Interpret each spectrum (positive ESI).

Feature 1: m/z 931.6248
199.1455 12
209.1310 17
227.1722 17
299.1401 14
319.2407 46 C24H31+
337.2512 121 C24H33O+
338.2552 26
412.2841 804 C26H38NO3+
413.2880 215
414.2915 19
430.2954 645 C29H38N2O+•
431.2967 156
432.3029 28
448.3061 343 C29H40N2O2+•
449.3084 84
450.3140 15
466.3166 999 C29H42N2O3+•
467.3178 259
468.3256 56
475.1738 14
931.6227 253 C52H87N2O12+ precursor
Annotation: Ion formula C52H87N2O12+; adduct and structure open. Likely class: Steroids and steroid derivatives. (p = 1.00). tR 205 s.

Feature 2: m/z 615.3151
180.1002 78
188.0618 17
202.0818 211 C7H12N3O4+
203.0818 19
303.1707 41 C20H24NaO+
304.1716 21
311.1364 120
313.1524 613 C18H21N2O3+
314.1541 133
315.1632 27 C11H24N4NaO5+
323.1369 54 C19H19N2O3+
324.1428 21
325.1512 387 C17H22N2NaO3+
326.1565 49
344.1704 22
366.1482 21
490.2283 72 C26H33N3NaO5+
491.2298 29
492.2480 21
613.2990 405
613.3598 27
615.3150 999 C33H44N4NaO6+ precursor
Annotation: Ion C33H44N4NaO6+, likely [M+Na]+ of C33H44N4O6; structure open. Likely class: Tetrapyrroles and derivatives. (p = 0.92). tR 226 s.
Structure candidates for C33H44N4O6 [M+Na]+, most likely first: 0.27 CCC1=C(C)C(Cc2[nH]c(Cc3[nH]c(CC4NC(=O)C(CC)=C4C)c(C)c3CCC(=O)O)c(CCC(=O)O)c2C)NC1=O | 0.26 Urobilinogen, CCC1=C(C)C(Cc2[nH]c(Cc3[nH]c(CC4NC(=O)C(C)=C4CC)c(C)c3CCC(=O)O)c(CCC(=O)O)c2C)NC1=O | 0.47 other

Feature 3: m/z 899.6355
215.1759 12
227.1810 12
321.2574 32
332.2200 12
339.2681 62
340.2705 19
414.3001 999 C29H38N2+•
415.3042 259
416.3085 43
432.3106 483 C29H40N2O+•
433.3156 92
434.3138 19
450.3217 820 C29H42N2O2+•
451.3250 253
452.3256 33
899.6419 58 C52H87N2O10+ precursor
Annotation: Ion formula C52H87N2O10+; adduct and structure open. Likely class: Steroids and steroid derivatives. (p = 1.00). tR 227 s.

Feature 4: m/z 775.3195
232.2078 24
287.1410 37
291.1189 30
299.1424 107 C22H19O+
313.1535 999 C18H21N2O3+
314.1584 231
315.1498 33
414.3053 27
464.2812 25
475.1689 151 C23H27N2O9+
476.1747 48
476.2177 23
488.2780 22
525.2484 29
555.2615 32
569.2221 25
598.2863 25
598.7460 22
599.2860 84 C39H39N2O4+
599.3285 34
772.3414 34
775.3197 170 C40H47N4O12+ precursor
Annotation: Ion C40H47N4O12+, likely [M+H]+ of C40H46N4O12; structure open. Likely class: Tetrapyrroles and derivatives. (p = 0.91). tR 228 s.

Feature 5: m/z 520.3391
108.0397 34
124.9947 30
149.0585 153 C9H9O2+
184.0713 999 C9H12O4+•
184.1437 32
185.0713 89
263.1404 28
274.1549 28
293.1041 38
327.2539 31
337.2042 28
394.7237 30
459.1543 27
487.3424 51
502.3543 27
503.3160 31
517.3124 74
517.3466 79
518.2904 71
518.3288 36
518.3943 60
520.3402 281 C26H51NO7P+ precursor
Annotation: Ion formula C26H51NO7P+; adduct and structure open. Likely class: Glycerophospholipids. (p = 0.95). tR 253 s.

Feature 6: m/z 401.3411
115.9537 74
129.1215 60
135.1008 62
163.0763 58
173.0947 60 C12H13O+
201.1628 107 C15H21+
227.1784 89 C17H23+
241.1951 103
254.1277 56
255.2096 62 C19H27+
265.2348 58
273.2298 58
299.1609 87
365.3156 72
367.0039 151
367.9957 85
376.9901 85
383.3293 999 C27H43O+
384.3321 256
385.2707 85
399.3156 114
401.3404 480 C27H45O2+ precursor
Annotation: Ion C27H45O2+, likely [M+H]+ of C27H44O2; structure open. Likely class: Steroids and steroid derivatives. (p = 0.94). tR 258 s.
Structure candidates for C27H44O2 [M+H]+, most likely first: 0.35 alfacalcidol, C=C1C(=CC=C2CCCC3(C)C2CCC3C(C)CCCC(C)C)CC(O)CC1O | 0.09 cholesta-5,7-dien-3beta,4beta-diol, CC(C)CCCC(C)C1CCC2C3=CC=C4C(O)C(O)CCC4(C)C3CCC21C | 0.08 cholesta-5,7-dien-3beta,25-diol, CC(CCCC(C)(C)O)C1CCC2C3=CC=C4CC(O)CCC4(C)C3CCC21C | 0.06 cholesta-5,7-dien-3beta,24S-diol, CC(C)C(O)CCC(C)C1CCC2C3=CC=C4CC(O)CCC4(C)C3CCC21C | 0.05 Colestolone, CC(C)CCCC(C)C1CC(=O)C2=C3CCC4CC(O)CCC4(C)C3CCC21C | 0.37 other

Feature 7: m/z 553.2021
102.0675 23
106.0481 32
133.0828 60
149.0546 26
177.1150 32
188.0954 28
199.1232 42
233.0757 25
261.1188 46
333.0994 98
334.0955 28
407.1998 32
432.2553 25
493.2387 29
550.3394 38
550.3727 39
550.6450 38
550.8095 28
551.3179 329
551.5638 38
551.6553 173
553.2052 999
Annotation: Unknown. tR 271 s.

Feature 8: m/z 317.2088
105.0240 46
107.0818 33
128.9598 26
129.0885 25
149.0569 436 C7H10NaO2+
149.1325 29 C11H17+
150.0575 53
155.0627 39
172.1245 44 C13H16+•
207.8939 29
227.0453 36
245.2224 51
259.1358 31
277.1771 40 C15H26NaO3+
278.0885 26
285.1600 40
300.0570 39
304.1968 33
305.1726 35
306.1895 90
315.1557 33
317.2075 999 C18H30NaO3+ precursor
Annotation: Ion formula C18H30NaO3+; adduct and structure open. This ion alone may not settle the call. (p = 0.98). tR 272 s.

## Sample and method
Organism or sample type: Homo sapiens
Mass spectrometer: maXis
Study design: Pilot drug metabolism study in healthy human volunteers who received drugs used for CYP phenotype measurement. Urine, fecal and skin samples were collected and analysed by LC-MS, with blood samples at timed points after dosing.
Material: feces
Clinical group: healthy
Project: DrugMetabolism
Repository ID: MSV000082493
